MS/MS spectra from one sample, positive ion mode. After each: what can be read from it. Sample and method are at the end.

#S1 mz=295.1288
- large, > 15 %: 84.044 [C4H6NO+], 120.081 [C8H10N+], 166.086 [C9H12NO2+], 278.114
- small, ≤ 15 %: 81.034, 85.029, 130.050 [C5H8NO3+], 186.092 [C12H12NO+], 232.097 [C13H14NO3+], 260.103
-> Formula C14H18N2O5, ion [M+H]+. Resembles Glutamylphenylalanine (NC(CCC(=O)NC(Cc1ccccc1)C(=O)O)C(=O)O) but not peak for peak; possibly an isomer. Class: Carboxylic acids and derivatives. It comes off at 101 s.

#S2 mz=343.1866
- large, > 15 %: 116.071 [C5H10NO2+], 343.186 [precursor]
- small, ≤ 15 %: 70.065 [C4H8N+], 86.096 [C5H12N+], 89.060 [C4H9O2+], 101.060 [C5H9O2+], 133.086 [C6H13O3+], 147.044 [C9H7O2+], 165.055 [C9H9O3+], 201.124 [C9H17N2O3+]
-> Ion formula probably C16H27N2O6+. This ion alone may not settle the call. It comes off at 125 s.

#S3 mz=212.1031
- large, > 15 %: 125.060 [C7H9O2+], 135.044 [C8H7O2+], 149.060, 151.039 [C8H7O3+], 165.055, 167.070, 193.931, 194.082, 194.093 [C9H12N3O2+], 212.103 [precursor]
-> Ion C9H14N3O3+, likely [M+H]+ of C9H13N3O3; structure open. It comes off at 54 s.

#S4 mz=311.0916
- large, > 15 %: 59.050 [C3H7O+], 99.044 [C5H7O2+], 147.044 [C9H7O2+], 209.117, 223.075 [C15H11O2+], 237.091 [C16H13O2+], 247.144, 251.070 [C16H11O3+], 253.086 [C16H13O3+], 295.097
-> Precursor ion composition C18H15O5+; no structure assigned. It comes off at 188 s.

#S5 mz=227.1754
- large, > 15 %: 114.092 [C6H12NO+], 116.071 [C5H10NO2+]
- small, ≤ 15 %: 70.065, 86.097 [C5H12N+], 115.095
-> Composition C12H23N2O2+; not identified further. It comes off at 63 s.

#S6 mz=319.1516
- large, > 15 %: 159.113 [C7H15N2O2+], 259.119 [C13H15N4O2+], 277.130 [C13H17N4O3+], 302.125 [C14H16N5O3+], 319.152 [precursor]
- small, ≤ 15 %: 187.108 [C8H15N2O3+], 231.077 [C12H11N2O3+], 233.140 [C12H17N4O+], 278.133, 303.127
-> Ion formula probably C14H19N6O3+. It comes off at 121 s.

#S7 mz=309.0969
- large, > 15 %: 129.055 [C6H9O3+], 139.039 [C7H7O3+], 181.050 [C9H9O4+]
- small, ≤ 15 %: 89.060 [C4H9O2+], 101.060, 111.044 [C6H7O2+], 140.043, 163.039 [C9H7O3+], 182.053, 247.131
-> Ion formula probably C15H17O7+. It comes off at 148 s.

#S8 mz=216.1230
- large, > 15 %: 138.092 [C8H12NO+], 198.113 [C10H16NO3+]
- small, ≤ 15 %: 100.076 [C5H10NO+], 121.065 [C8H9O+], 125.024, 130.050, 152.107 [C9H14NO+], 180.102 [C10H14NO2+], 199.116, 216.123 [precursor]
-> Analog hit: swainsonine | OC1CN2CCCC(O)C2C1O | [M+H]+ | delta +42.0106 | +C2H2O. Likely C10H17NO4, observed as [M+H]+. The scaffold is a hypothesis. It comes off at 43 s.

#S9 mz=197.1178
- large, > 15 %: 93.070 [C7H9+], 107.086 [C8H11+], 125.003, 133.102 [C10H13+], 135.117 [C10H15+], 137.097 [C9H13O+], 152.107, 161.096 [C11H13O+], 179.107 [C11H15O2+], 197.118 [precursor]
-> Tentative: Loliolide (C11H16O3, [M+H]+), CC1(C)CC(O)CC2(C)OC(=O)C=C12, or a close isomer. Compound class: Organoheterocyclic compounds > Benzofurans. It comes off at 173 s.

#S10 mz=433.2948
- large, > 15 %: 83.086 [C6H11+], 85.065 [C5H9O+], 95.086 [C7H11+], 99.044 [C5H7O2+], 99.080 [C6H11O+], 107.086 [C8H11+], 119.086 [C9H11+], 125.096 [C8H13O+], 180.102, 233.153 [C15H21O2+]
-> Composition C26H41O5+; not identified further. It comes off at 207 s.

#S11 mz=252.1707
- large, > 15 %: 123.092 [C7H11N2+], 130.087 [C6H12NO2+], 234.161 [C13H20N3O+], 252.171 [precursor]
- small, ≤ 15 %: 84.081 [C5H10N+], 101.060 [C5H9O2+], 112.076 [C6H10NO+], 124.095, 135.092 [C8H11N2+], 211.083
-> Composition C13H22N3O2+; not identified further. It comes off at 81 s.

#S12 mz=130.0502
- large, > 15 %: 84.044 [C4H6NO+], 84.081, 86.096, 113.964, 130.050 [precursor]
- small, ≤ 15 %: 72.937, 87.004, 89.940, 97.008, 107.950
-> Composition C5H8NO3+; not identified further. It comes off at 58 s.
Candidates, with the chance of each: 8% 4-hydroxy-2,3-dihydro-1H-pyrrole-2-carboxylic acid, O=C(O)C1CC(O)=CN1 as [M+H]+ | 5% Pyroglutamic acid, O=C1CCC(C(=O)O)N1 as [M+H]+ | 3% glutamic acid, NC(CCC(=O)O)C(=O)O as [M+H-H2O]+ | 84% none of these

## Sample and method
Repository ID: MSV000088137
